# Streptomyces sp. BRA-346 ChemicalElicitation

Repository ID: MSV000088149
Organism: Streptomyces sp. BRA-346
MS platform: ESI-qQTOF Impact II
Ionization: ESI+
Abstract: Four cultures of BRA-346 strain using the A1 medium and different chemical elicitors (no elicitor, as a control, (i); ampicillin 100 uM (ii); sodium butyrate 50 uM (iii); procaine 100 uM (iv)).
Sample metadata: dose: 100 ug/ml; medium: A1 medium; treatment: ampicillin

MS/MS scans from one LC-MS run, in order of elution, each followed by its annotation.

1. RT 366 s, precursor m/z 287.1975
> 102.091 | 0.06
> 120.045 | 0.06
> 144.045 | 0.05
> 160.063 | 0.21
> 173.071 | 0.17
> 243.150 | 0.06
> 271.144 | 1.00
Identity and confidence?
Unknown.

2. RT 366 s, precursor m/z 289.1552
> 120.045 | 0.06 [C7H6NO+]
> 144.045 | 0.04
> 160.064 | 0.21 [C9H8N2O+•]
> 161.070 | 0.04
> 173.072 | 0.20 [C10H9N2O+]
> 243.150 | 0.08 [C15H19N2O+ (CH2O2 lost)]
> 271.144 | 1.00 [C16H19N2O2+ (H2O lost)]
> 272.148 | 0.14
> 289.156 | 0.15 [C16H21N2O3+ precursor]
What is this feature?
C16H21N2O3+; most likely C16H20N2O3 as [M+H]+. No structure assigned. Likely class: Diazanaphthalenes.
Candidates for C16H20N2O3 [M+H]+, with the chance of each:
  O=C(O)CCCCCCCc1nc(=O)c2ccccc2[nH]1 (in silico): 0.14
  none of these: 0.86

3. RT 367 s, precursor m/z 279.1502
> 91.054 | 0.38 [C7H7+]
> 105.071 | 0.03
> 129.069 | 0.06
> 130.065 | 0.08 [C9H8N+]
> 156.081 | 0.06 [C11H10N+]
> 183.092 | 0.11 [C12H11N2+ (C6H8O lost)]
> 201.103 | 0.09
> 261.140 | 1.00 [C18H17N2+ (H2O lost)]
> 262.142 | 0.15
> 279.149 | 0.36 [C18H19N2O+ precursor]
Which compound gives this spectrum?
Level 3: related to the [M+H]+ ion of Suronacrine, OC1CCCc2nc3ccccc3c(NCc3ccccc3)c21, with -C2H2 (-26.0157 Da). Formula C18H18N2O, [M+H]+. The formula is firmer than the structure.
